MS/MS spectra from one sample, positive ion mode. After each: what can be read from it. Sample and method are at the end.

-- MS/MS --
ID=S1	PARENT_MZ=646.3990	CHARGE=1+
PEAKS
* peak 89.059 9 C4H9O2+
* peak 97.102 2
* peak 102.066 2
* peak 125.097 4
* peak 133.086 19 C6H13O3+
* peak 171.102 2
* peak 177.111 8 C8H17O4+
* peak 197.117 2
* peak 201.112 1
* peak 215.128 100 C11H19O4+
* peak 216.131 16
* peak 221.139 2
* peak 241.142 2
* peak 259.153 19 C13H23O5+
* peak 303.181 18 C15H27O6+
* peak 304.184 5
* peak 329.198 1
* peak 347.206 6 C17H31O7+
* peak 391.238 2
* peak 435.261 2
* peak 463.256 1
* peak 479.279 2
* peak 481.260 2
* peak 525.287 2
* peak 569.313 2
* peak 611.367 6
* peak 612.368 2
* peak 613.340 1
* peak 625.352 1
* peak 629.369 1
* peak 632.099 1
* peak 633.599 2
* peak 644.019 2
* peak 644.352 6
* peak 644.605 8
* peak 644.852 5
ID: Likely formula C29H56O14 ([M+NH4]+, ion C29H60NO14+). RT = 272 s.
Chance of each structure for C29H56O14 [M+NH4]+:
- O=C(O)CCCCCCCC(=O)OCCOCCOCCOCCOCCOCCOCCOCCOCCOCCO (in silico), p=0.16
- not listed, p=0.84

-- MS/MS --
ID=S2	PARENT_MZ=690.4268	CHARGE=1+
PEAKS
* peak 89.059 10 C4H9O2+
* peak 133.085 19 C6H13O3+
* peak 171.101 3
* peak 177.113 7 C8H17O4+
* peak 197.119 4
* peak 215.127 100 C11H19O4+
* peak 216.132 17
* peak 241.140 4
* peak 259.153 20 C13H23O5+
* peak 285.170 3
* peak 303.180 19 C15H27O6+
* peak 304.183 7
* peak 347.207 7 C17H31O7+
* peak 391.235 3
* peak 417.177 6
* peak 481.267 4
* peak 569.318 4
* peak 655.393 4
* peak 656.379 3
* peak 657.367 3
* peak 673.394 4
* peak 677.613 3
* peak 677.873 3
* peak 687.113 4
* peak 687.371 3
* peak 688.376 12
* peak 688.626 13
* peak 688.885 8
* peak 690.427 6 C31H64NO15+ precursor
ID: Likely formula C31H60O15 ([M+NH4]+, ion C31H64NO15+). RT = 276 s.
Chance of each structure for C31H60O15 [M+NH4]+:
- O=C(O)CCCCCCCC(=O)OCCOCCOCCOCCOCCOCCOCCOCCOCCOCCOCCO (in silico), p=0.19
- not listed, p=0.81

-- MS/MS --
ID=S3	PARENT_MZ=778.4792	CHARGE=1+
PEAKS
* peak 89.060 9 C4H9O2+
* peak 133.085 25 C6H13O3+
* peak 197.117 6 C11H17O3+
* peak 215.128 100 C11H19O4+
* peak 216.131 12
* peak 259.153 22 C13H23O5+
* peak 303.185 17
* peak 304.186 6
* peak 347.202 11
* peak 743.438 7 C35H67O16+ (H2O + NH3 lost)
* peak 778.484 14 C35H72NO17+ precursor
ID: Likely formula C35H68O17 ([M+NH4]+, ion C35H72NO17+). RT = 280 s.
Chance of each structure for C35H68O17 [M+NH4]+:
- O=C(O)CCCCCCCC(=O)OCCOCCOCCOCCOCCOCCOCCOCCOCCOCCOCCOCCOCCO (in silico), p=0.22
- not listed, p=0.78

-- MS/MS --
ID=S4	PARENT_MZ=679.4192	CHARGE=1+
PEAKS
* peak 89.060 6
* peak 133.084 18
* peak 215.129 32 C12H15N4+
* peak 351.205 100 C20H28N2NaO2+
* peak 352.206 18
* peak 353.208 6
* peak 489.196 12
* peak 495.193 6
* peak 505.163 8
* peak 511.180 7
* peak 527.152 15
* peak 533.166 10
* peak 545.154 12
* peak 546.156 6
* peak 551.180 10
* peak 586.116 6
* peak 676.352 6
* peak 677.367 34
ID: Likely formula C20H28N2O2 ([2M+Na]+, ion C40H56N4NaO4+). Another ion of the same compound would help confirm this. RT = 299 s

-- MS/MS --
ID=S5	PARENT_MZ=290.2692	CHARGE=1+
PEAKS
* peak 88.076 27 C4H10NO+
* peak 118.086 13 C5H12NO2+ (C11H24O lost)
* peak 122.081 6 C4H12NO3+ (C12H24 lost)
* peak 203.998 2
* peak 226.095 2
* peak 228.232 2
* peak 240.017 2
* peak 240.098 3
* peak 242.248 100 C15H32NO+ (CH4O2 lost)
* peak 243.253 13
* peak 272.260 5
* peak 290.269 39 C16H36NO3+ precursor
ID: Likely formula C16H35NO3 ([M+H]+, ion C16H36NO3+). RT = 321 s.
Chance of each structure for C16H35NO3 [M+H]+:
- N,N-bis(2-hydroxyethyl)dodecan-1-amine oxide, CCCCCCCCCCCC[N+]([O-])(CCO)CCO, p=0.46
- not listed, p=0.54

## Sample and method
Source given for the study: Marine Sediment
Mass spectrometer: impact
Extract: 50% methanol
Material: marine reef sediment
Method: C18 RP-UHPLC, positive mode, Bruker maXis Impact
Data set: SEED Sediment Samples Dec 2018
Repository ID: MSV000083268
